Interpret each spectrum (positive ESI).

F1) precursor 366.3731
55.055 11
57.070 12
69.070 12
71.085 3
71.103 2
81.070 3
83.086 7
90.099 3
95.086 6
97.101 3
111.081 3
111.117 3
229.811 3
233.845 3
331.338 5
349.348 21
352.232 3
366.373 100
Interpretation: The ion is C24H48NO+. Confidence 0.99. Retention time: 21.7 min.
Peak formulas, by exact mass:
  55.055 C4H7+
  57.070 C4H9+
  69.070 C5H9+
  71.085 C5H11+
  81.070 C6H9+
  83.086 C6H11+
  95.086 C7H11+
  97.101 C7H13+
  111.081 C7H11O+
  111.117 C8H15+
  349.348 C24H45O+ (loss of NH3)
  366.373 precursor

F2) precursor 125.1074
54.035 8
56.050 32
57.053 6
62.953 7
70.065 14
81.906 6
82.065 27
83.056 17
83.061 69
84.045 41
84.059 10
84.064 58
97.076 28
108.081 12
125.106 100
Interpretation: The ion is C7H13N2+. Confidence 0.99. Retention time: 21.8 min.
Peak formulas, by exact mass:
  54.035 C3H4N+ (loss of C4H9N)
  56.050 C3H6N+ (loss of C4H7N)
  70.065 C4H8N+ (loss of C3H5N)
  82.065 C5H8N+ (loss of C2H5N)
  83.061 C4H7N2+ (loss of C3H6)
  97.076 C5H9N2+ (loss of C2H4)
  108.081 C7H10N+ (loss of NH3)
  125.106 precursor

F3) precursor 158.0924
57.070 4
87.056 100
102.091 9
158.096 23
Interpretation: The ion is C6H12N3O2+. Confidence 0.99. Retention time: 22.0 min.
Peak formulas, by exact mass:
  57.070 C4H9+
  87.056 C3H7N2O+ (loss of C3H5NO)
  102.091 C5H12NO+ (loss of CN2O)

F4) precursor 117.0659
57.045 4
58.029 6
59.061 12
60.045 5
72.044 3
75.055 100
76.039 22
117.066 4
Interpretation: Ion C4H9N2O2+, likely [M+H]+ of C4H8N2O2; structure open. Confidence 0.94. Retention time: 21.9 min.
Peak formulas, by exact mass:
  57.045 C2H5N2+ (loss of C2H4O2)
  58.029 C2H4NO+ (loss of C2H5NO)
  59.061 C2H7N2+ (loss of C2H2O2)
  60.045 C2H6NO+ (loss of C2H3NO)
  75.055 C2H7N2O+ (loss of C2H2O)
  76.039 C2H6NO2+ (loss of C2H3N)
  117.066 precursor
Possible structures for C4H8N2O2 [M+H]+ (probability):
  N-[(Z)-methoxyiminomethyl]acetamide, CON=CNC(C)=O (0.08)
  CC(=O)NNC(C)=O (0.07)
  methyl N'-acetylcarbamimidate, COC(N)=NC(C)=O (0.05)
  not listed (0.80)

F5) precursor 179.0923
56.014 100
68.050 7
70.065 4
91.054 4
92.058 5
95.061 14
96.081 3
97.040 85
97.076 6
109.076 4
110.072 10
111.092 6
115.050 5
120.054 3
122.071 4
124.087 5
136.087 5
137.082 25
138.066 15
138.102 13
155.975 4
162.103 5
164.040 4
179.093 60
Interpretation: The ion is C8H11N4O+. Confidence 0.93. Retention time: 21.8 min.
Peak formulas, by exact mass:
  56.014 C2H2NO+
  68.050 C4H6N+
  95.061 C5H7N2+ (loss of C3H4N2O)
  97.040 C4H5N2O+ (loss of C4H6N2)
  97.076 C5H9N2+ (loss of C3H2N2O)
  109.076 C6H9N2+ (loss of C2H2N2O)
  110.072 C5H8N3+ (loss of C3H3NO)
  111.092 C6H11N2+ (loss of C2N2O)
  124.087 C6H10N3+ (loss of C2HNO)
  136.087 C7H10N3+ (loss of HNCO)
  137.082 C6H9N4+ (loss of C2H2O)
  138.066 C6H8N3O+ (loss of C2H3N)
  179.093 precursor

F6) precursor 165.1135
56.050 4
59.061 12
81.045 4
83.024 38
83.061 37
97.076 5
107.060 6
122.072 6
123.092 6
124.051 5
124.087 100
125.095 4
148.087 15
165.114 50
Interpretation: The ion is C8H13N4+. Confidence 1.00. Retention time: 22.1 min.
Peak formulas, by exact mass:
  59.061 C2H7N2+
  81.045 C4H5N2+ (loss of C4H8N2)
  83.061 C4H7N2+ (loss of C4H6N2)
  97.076 C5H9N2+ (loss of C3H4N2)
  107.060 C6H7N2+ (loss of C2H6N2)
  122.072 C6H8N3+ (loss of C2H5N)
  123.092 C7H11N2+ (loss of CH2N2)
  124.087 C6H10N3+ (loss of C2H3N)
  148.087 C8H10N3+ (loss of NH3)
  165.114 precursor

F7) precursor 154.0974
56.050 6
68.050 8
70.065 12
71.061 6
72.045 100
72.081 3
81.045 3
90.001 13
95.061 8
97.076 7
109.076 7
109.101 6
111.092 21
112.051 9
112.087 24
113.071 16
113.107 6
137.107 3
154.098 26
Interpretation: The ion is C7H12N3O+. Confidence 0.99. Retention time: 21.5 min.
Peak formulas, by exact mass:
  56.050 C3H6N+ (loss of C4H6N2O)
  68.050 C4H6N+ (loss of C3H6N2O)
  70.065 C4H8N+ (loss of C3H4N2O)
  71.061 C3H7N2+ (loss of C4H5NO)
  72.045 C3H6NO+ (loss of C4H6N2)
  95.061 C5H7N2+ (loss of C2H5NO)
  97.076 C5H9N2+ (loss of C2H3NO)
  109.076 C6H9N2+ (loss of CH3NO)
  111.092 C6H11N2+ (loss of HNCO)
  112.051 C4H6N3O+ (loss of C3H6)
  112.087 C5H10N3+ (loss of C2H2O)
  113.071 C5H9N2O+ (loss of C2H3N)
  154.098 precursor

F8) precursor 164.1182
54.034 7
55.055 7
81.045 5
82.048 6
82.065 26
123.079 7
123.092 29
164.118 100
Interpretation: The ion is C9H14N3+. Confidence 1.00. Retention time: 21.9 min.
Peak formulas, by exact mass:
  54.034 C3H4N+
  55.055 C4H7+
  81.045 C4H5N2+ (loss of C5H9N)
  82.065 C5H8N+ (loss of C4H6N2)
  123.079 C6H9N3+•
  123.092 C7H11N2+ (loss of C2H3N)
  164.118 precursor

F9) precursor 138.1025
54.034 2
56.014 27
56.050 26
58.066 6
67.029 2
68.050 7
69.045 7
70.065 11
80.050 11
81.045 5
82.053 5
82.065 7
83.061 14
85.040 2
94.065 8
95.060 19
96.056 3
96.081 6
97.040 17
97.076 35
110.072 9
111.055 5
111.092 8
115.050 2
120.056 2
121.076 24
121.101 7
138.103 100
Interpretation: The ion is C7H12N3+. Confidence 1.00. Retention time: 22.3 min.
Peak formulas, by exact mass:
  54.034 C3H4N+ (loss of C4H8N2)
  56.050 C3H6N+ (loss of C4H6N2)
  58.066 C3H8N+ (loss of C4H4N2)
  67.029 C3H3N2+ (loss of C4H9N)
  68.050 C4H6N+ (loss of C3H6N2)
  69.045 C3H5N2+ (loss of C4H7N)
  70.065 C4H8N+ (loss of C3H4N2)
  80.050 C5H6N+ (loss of C2H6N2)
  81.045 C4H5N2+ (loss of C3H7N)
  82.065 C5H8N+ (loss of C2H4N2)
  83.061 C4H7N2+ (loss of C3H5N)
  94.065 C6H8N+ (loss of CH4N2)
  95.060 C5H7N2+ (loss of C2H5N)
  96.056 C4H6N3+ (loss of C3H6)
  96.081 C6H10N+ (loss of CH2N2)
  97.076 C5H9N2+ (loss of C2H3N)
  110.072 C5H8N3+ (loss of C2H4)
  111.092 C6H11N2+ (loss of HCN)
  121.076 C7H9N2+ (loss of NH3)
  138.103 precursor

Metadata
Acquired on: Thermo Q-Exactive Focus
Run type: pooled QC
Title: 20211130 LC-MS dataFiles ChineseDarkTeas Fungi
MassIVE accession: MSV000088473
